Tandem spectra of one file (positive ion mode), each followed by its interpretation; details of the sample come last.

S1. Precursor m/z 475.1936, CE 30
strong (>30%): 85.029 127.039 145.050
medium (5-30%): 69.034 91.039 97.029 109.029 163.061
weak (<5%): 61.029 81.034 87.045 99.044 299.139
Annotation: [M+NH4]+ of amygdalin (C20H27NO11); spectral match. C(OC1OC(CO)C(O)C(O)C1O)C1OC(OC(C#N)c2ccccc2)C(O)C(O)C1O A positional isomer or stereoisomer could give the same spectrum. Observed at 6.5 min.
Assigned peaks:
- 69.034 = C4H5O+
- 85.029 = C4H5O2+
- 91.039 = C3H7O3+
- 97.029 = C5H5O2+
- 99.044 = C5H7O2+
- 109.029 = C6H5O2+
- 127.039 = C6H7O3+
- 145.050 = C6H9O4+
- 163.061 = C6H11O5+

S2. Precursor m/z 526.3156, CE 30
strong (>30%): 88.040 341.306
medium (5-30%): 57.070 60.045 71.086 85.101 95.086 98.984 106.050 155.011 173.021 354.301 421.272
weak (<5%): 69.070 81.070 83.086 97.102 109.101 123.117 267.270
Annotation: C24H48NO9P, [M+H]+: LPS 18:0 or an isomer (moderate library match). Observed at 6.5 min.
Assigned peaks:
- 95.086 = C7H11+
- 97.102 = C7H13+
- 98.984 = H4O4P+
- 106.050 = C3H8NO3+
- 109.101 = C8H13+
- 123.117 = C9H15+
- 155.011 = C3H8O5P+
- 173.021 = C3H10O6P+
- 267.270 = C18H35O+
- 341.306 = C21H41O3+ (C3H8NO6P lost)
- 354.301 = C21H40NO3+ (C3H9O6P lost)
- 421.272 = C21H42O6P+ (C3H7NO3 lost)

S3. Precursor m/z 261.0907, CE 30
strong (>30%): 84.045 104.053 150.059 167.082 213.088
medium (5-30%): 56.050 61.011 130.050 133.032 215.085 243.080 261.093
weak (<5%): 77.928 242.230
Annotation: PyroGlu-Met, C10H16N2O4S, [M+H]+, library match (level 2). SMILES CSCCC(NC(=O)C1CCC(=O)N1)C(=O)O. Observed at 6.6 min.
Assigned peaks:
- 84.045 = C4H6NO+ from *C1CCC(=O)N1
- 104.053 = C4H10NS+ (C6H7NO4 lost)
- 130.050 = C5H8NO3+ (C5H9NOS lost)
- 133.032 = C5H9O2S+ from *C(CCSC)C(=O)O
- 150.059 = C5H12NO2S+ from *NC(CCSC)C(=O)O
- 167.082 = C8H11N2O2+ (C2H6O2S lost)
- 213.088 = C9H13N2O4+ (CH4S lost)
- 215.085 = C9H15N2O2S+ (CH2O2 lost)
- 243.080 = C10H15N2O3S+ (H2O lost)
- 261.093 = C10H17N2O4S+ precursor

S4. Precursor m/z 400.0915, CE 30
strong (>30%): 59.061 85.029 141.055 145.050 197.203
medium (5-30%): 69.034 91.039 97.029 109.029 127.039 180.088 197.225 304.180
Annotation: Likely formula C13H18O11S ([M+NH4]+, ion C13H22NO11S+). Observed at 6.6 min.
Assigned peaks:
- 69.034 = C4H5O+
- 85.029 = C4H5O2+
- 91.039 = C3H7O3+
- 97.029 = C5H5O2+
- 109.029 = C6H5O2+
- 127.039 = C6H7O3+
- 141.055 = C7H9O3+
- 145.050 = C6H9O4+
- 180.088 = C6H14NO5+

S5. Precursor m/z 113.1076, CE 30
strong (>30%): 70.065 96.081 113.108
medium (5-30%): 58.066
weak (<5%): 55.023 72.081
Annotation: Likely formula C6H12N2 ([M+H]+, ion C6H13N2+). Observed at 6.6 min.
Assigned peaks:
- 58.066 = C3H8N+ (C3H5N lost)
- 70.065 = C4H8N+ (C2H5N lost)
- 72.081 = C4H10N+ (C2H3N lost)
- 96.081 = C6H10N+ (NH3 lost)
- 113.108 = C6H13N2+ precursor

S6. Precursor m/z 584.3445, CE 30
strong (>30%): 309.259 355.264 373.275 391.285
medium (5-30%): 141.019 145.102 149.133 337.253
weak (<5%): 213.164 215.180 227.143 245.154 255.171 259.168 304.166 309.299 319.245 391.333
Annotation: Likely formula C30H46O10 ([M+NH4]+, ion C30H50NO10+). Observed at 6.6 min.
Assigned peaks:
- 141.019 = C6H5O4+
- 145.102 = C11H13+
- 149.133 = C11H17+
- 215.180 = C16H23+
- 245.154 = C16H21O2+
- 309.259 = C23H33+
- 355.264 = C24H35O2+
- 373.275 = C24H37O3+
- 391.285 = C24H39O4+ (C6H11NO6 lost)

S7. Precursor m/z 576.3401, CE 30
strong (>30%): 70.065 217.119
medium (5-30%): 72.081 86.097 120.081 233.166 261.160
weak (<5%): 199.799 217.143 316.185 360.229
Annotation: Likely formula C29H45N5O7 ([M+H]+, ion C29H46N5O7+). Observed at 6.7 min.
Assigned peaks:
- 70.065 = C4H8N+
- 72.081 = C4H10N+
- 86.097 = C5H12N+
- 120.081 = C8H10N+
- 217.119 = C9H17N2O4+
- 233.166 = C14H21N2O+
- 261.160 = C15H21N2O2+

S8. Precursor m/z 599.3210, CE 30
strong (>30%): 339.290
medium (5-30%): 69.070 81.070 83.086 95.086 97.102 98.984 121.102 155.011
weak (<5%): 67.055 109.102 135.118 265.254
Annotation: [M+H]+ of LPI 18:1, C27H51O12P. Observed at 6.7 min.
Assigned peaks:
- 69.070 = C5H9+
- 81.070 = C6H9+
- 83.086 = C6H11+
- 95.086 = C7H11+
- 97.102 = C7H13+
- 98.984 = H4O4P+
- 121.102 = C9H13+
- 155.011 = C3H8O5P+
- 339.290 = C21H39O3+

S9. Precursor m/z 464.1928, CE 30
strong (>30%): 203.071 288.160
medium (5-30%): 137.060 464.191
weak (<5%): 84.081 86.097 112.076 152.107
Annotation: Composition C23H30NO9+; not identified further. Observed at 6.7 min.
Assigned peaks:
- 137.060 = C8H9O2+
- 203.071 = C12H11O3+
- 288.160 = C17H22NO3+ (C6H8O6 lost)
- 464.191 = C23H30NO9+ precursor

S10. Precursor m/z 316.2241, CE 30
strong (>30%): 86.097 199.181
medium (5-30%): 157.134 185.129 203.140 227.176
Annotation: Likely formula C15H29N3O4 ([M+H]+, ion C15H30N3O4+). Class: Polypeptides. Observed at 6.7 min.
Chance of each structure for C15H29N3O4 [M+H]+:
- Ile-Ile-Ala, CCC(C)C(N)C(=O)NC(C(=O)NC(C)C(=O)O)C(C)CC 9%
- Leu-Leu-Ala, CC(C)CC(N)C(=O)NC(CC(C)C)C(=O)NC(C)C(=O)O 6%
- Ile-Leu-Ala, CCC(C)C(N)C(=O)NC(CC(C)C)C(=O)NC(C)C(=O)O 6%
- Leu-Ile-Ala, CCC(C)C(NC(=O)C(N)CC(C)C)C(=O)NC(C)C(=O)O 5%
- other 74%
Assigned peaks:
- 86.097 = C5H12N+
- 157.134 = C8H17N2O+ (C7H13NO3 lost)
- 185.129 = C9H17N2O2+ (C6H13NO2 lost)
- 199.181 = C11H23N2O+ (C4H7NO3 lost)
- 203.140 = C9H19N2O3+ (C6H11NO lost)
- 227.176 = C12H23N2O2+ (C3H7NO2 lost)

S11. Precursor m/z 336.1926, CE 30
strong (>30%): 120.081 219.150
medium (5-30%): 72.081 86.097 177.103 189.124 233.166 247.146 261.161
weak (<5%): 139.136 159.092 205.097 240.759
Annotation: Likely formula C17H25N3O4 ([M+H]+, ion C17H26N3O4+). Observed at 6.7 min.
Chance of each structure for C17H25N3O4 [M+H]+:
- Phe-Val-Ala, CC(NC(=O)C(NC(=O)C(N)Cc1ccccc1)C(C)C)C(=O)O 45%
- Phe-Ala-Val, CC(NC(=O)C(N)Cc1ccccc1)C(=O)NC(C(=O)O)C(C)C 8%
- other 47%
Assigned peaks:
- 72.081 = C4H10N+
- 86.097 = C5H12N+
- 120.081 = C8H10N+
- 177.103 = C10H13N2O+ (C7H13NO3 lost)
- 189.124 = C8H17N2O3+ (C9H9NO lost)
- 219.150 = C13H19N2O+ (C4H7NO3 lost)
- 233.166 = C14H21N2O+ (C3H5NO3 lost)
- 247.146 = C14H19N2O2+ (C3H7NO2 lost)
- 261.161 = C15H21N2O2+ (C2H5NO2 lost)

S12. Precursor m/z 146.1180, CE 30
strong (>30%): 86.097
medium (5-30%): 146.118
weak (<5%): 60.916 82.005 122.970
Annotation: Composition C7H16NO2+; not identified further. Class: Carboxylic acids and derivatives. Observed at 6.7 min.
Assigned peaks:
- 86.097 = C5H12N+ (C2H4O2 lost)
- 146.118 = C7H16NO2+ precursor

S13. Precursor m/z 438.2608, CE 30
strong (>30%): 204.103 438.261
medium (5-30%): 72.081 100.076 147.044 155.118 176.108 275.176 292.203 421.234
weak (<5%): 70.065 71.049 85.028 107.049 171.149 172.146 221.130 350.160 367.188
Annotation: Composition C22H36N3O6+; not identified further. Observed at 6.7 min.
Assigned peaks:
- 70.065 = C4H8N+
- 72.081 = C4H10N+
- 100.076 = C5H10NO+
- 147.044 = C9H7O2+
- 155.118 = C8H15N2O+
- 171.149 = C9H19N2O+
- 176.108 = C11H14NO+
- 204.103 = C12H14NO2+
- 221.130 = C12H17N2O2+
- 275.176 = C16H23N2O2+ (C6H13NO4 lost)
- 292.203 = C16H26N3O2+ (C6H10O4 lost)
- 350.160 = C18H24NO6+ (C4H12N2 lost)
- 367.188 = C18H27N2O6+ (C4H9N lost)
- 421.234 = C22H33N2O6+ (NH3 lost)
- 438.261 = C22H36N3O6+ precursor

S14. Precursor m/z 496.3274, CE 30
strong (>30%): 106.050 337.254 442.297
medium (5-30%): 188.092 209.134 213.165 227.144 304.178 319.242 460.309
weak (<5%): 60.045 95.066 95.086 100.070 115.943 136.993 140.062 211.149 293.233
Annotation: Level 3: C27H45NO7 | [M+H]+ | Ser-CA or isomer | OCC(NC(=O)CCC(C)C1CCC2C3C(O)CC4CC(O)CCC4(C)C3CC(O)C12C)C(=O)O. Observed at 6.8 min.
Assigned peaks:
- 60.045 = C2H6NO+
- 106.050 = C3H8NO3+
- 213.165 = C16H21+
- 227.144 = C16H19O+
- 337.254 = C24H33O+ (C3H13NO6 lost)
- 442.297 = C27H40NO4+ (3 H2O lost)

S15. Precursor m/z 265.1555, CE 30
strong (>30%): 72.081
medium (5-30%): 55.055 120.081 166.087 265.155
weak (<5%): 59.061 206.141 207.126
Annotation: Neutral formula C14H20N2O3 ([M+H]+); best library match Valylphenylalanine, SMILES c1cccc(CC(NC(=O)C(N)C(C)C)C(=O)O)c1. Observed at 6.8 min.
Assigned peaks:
- 55.055 = C4H7+
- 72.081 = C4H10N+ valine immonium
- 120.081 = C8H10N+ phenylalanine immonium
- 166.087 = C9H12NO2+ from *NC(Cc1ccccc1)C(=O)O
- 265.155 = C14H21N2O3+ precursor

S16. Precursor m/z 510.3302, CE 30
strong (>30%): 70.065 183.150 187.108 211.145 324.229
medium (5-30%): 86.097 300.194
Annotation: Likely formula C25H43N5O6 ([M+H]+, ion C25H44N5O6+). Class: Polypeptides. Observed at 6.8 min.
Assigned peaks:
- 70.065 = C4H8N+
- 86.097 = C5H12N+
- 183.150 = C10H19N2O+
- 187.108 = C8H15N2O3+
- 211.145 = C11H19N2O2+
- 324.229 = C17H30N3O3+ (C8H14N2O3 lost)

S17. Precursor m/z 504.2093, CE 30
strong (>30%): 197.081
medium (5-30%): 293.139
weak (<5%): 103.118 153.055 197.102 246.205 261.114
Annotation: Likely formula C22H30O12 ([M+NH4]+, ion C22H34NO12+). Observed at 6.8 min.
Assigned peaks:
- 197.081 = C10H13O4+
- 293.139 = C16H21O5+

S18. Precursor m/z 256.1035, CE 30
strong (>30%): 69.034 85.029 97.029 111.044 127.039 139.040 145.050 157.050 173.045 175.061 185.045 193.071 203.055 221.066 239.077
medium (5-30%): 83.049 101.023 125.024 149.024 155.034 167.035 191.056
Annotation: Likely formula C8H14O8 ([M+NH4]+, ion C8H18NO8+). Observed at 6.9 min.
Chance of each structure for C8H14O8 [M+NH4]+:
- O=C(O)C(O)C1OC(CO)C(O)C(O)C1O 10%
- 3-Deoxy-manno-oct-2-ulosonic acid, O=C(O)C1(O)CC(O)C(O)C(C(O)CO)O1 4%
- O=C(O)C1(O)CC(O)C(C(O)C(O)CO)O1 3%
- other 83%
Assigned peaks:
- 69.034 = C4H5O+ (C4H13NO7 lost)
- 83.049 = C5H7O+ (C3H11NO7 lost)
- 85.029 = C4H5O2+ (C4H13NO6 lost)
- 97.029 = C5H5O2+ (C3H13NO6 lost)
- 101.023 = C4H5O3+ (C4H13NO5 lost)
- 111.044 = C6H7O2+ (C2H11NO6 lost)
- 125.024 = C6H5O3+ (C2H13NO5 lost)
- 127.039 = C6H7O3+ (C2H11NO5 lost)
- 139.040 = C7H7O3+ (CH11NO5 lost)
- 145.050 = C6H9O4+ (C2H9NO4 lost)
- 155.034 = C7H7O4+ (CH11NO4 lost)
- 157.050 = C7H9O4+ (CH9NO4 lost)
- 167.035 = C8H7O4+ (H11NO4 lost)
- 173.045 = C7H9O5+ (CH9NO3 lost)
- 175.061 = C7H11O5+ (CH7NO3 lost)
- 185.045 = C8H9O5+ (H9NO3 lost)
- 191.056 = C7H11O6+ (CH7NO2 lost)
- 193.071 = C7H13O6+ (CH5NO2 lost)
- 203.055 = C8H11O6+ (2 H2O + NH3 lost)
- 221.066 = C8H13O7+ (H2O + NH3 lost)
- 239.077 = C8H15O8+ (NH3 lost)

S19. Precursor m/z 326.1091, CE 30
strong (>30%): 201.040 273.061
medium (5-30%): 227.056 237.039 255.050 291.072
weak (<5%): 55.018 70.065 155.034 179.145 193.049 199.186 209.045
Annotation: Likely formula C11H16O10 ([M+NH4]+, ion C11H20NO10+). Observed at 6.9 min.
Assigned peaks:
- 201.040 = C8H9O6+ (C3H11NO4 lost)
- 209.045 = C10H9O5+ (CH11NO5 lost)
- 227.056 = C10H11O6+ (CH9NO4 lost)
- 237.039 = C11H9O6+ (H11NO4 lost)
- 255.050 = C11H11O7+ (H9NO3 lost)
- 273.061 = C11H13O8+ (2 H2O + NH3 lost)
- 291.072 = C11H15O9+ (H2O + NH3 lost)

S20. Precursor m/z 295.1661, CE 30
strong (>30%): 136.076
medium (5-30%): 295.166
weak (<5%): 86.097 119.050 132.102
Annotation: H-Tyr-Leu-OH, CC(C)CC(NC(=O)C(N)Cc1ccc(O)cc1)C(=O)O or a close isomer (C15H22N2O4, [M+H]+). Observed at 6.9 min.
Chance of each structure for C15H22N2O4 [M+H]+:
- H-Tyr-Leu-OH, CC(C)CC(NC(=O)C(N)Cc1ccc(O)cc1)C(=O)O 40%
- H-Tyr-Ile-OH, CCC(C)C(NC(=O)C(N)Cc1ccc(O)cc1)C(=O)O 9%
- other 51%
Assigned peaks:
- 136.076 = C8H10NO+ (C7H13NO3 lost)
- 295.166 = C15H23N2O4+ precursor

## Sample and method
Organism: Homo sapiens
Acquired on: Thermo Q Exactive Plus Orbitrap
Method: HILIC, positive mode
Time: time point 7
Material: jejunum lumen supernatant
Sample: factor: Time point 7
Title: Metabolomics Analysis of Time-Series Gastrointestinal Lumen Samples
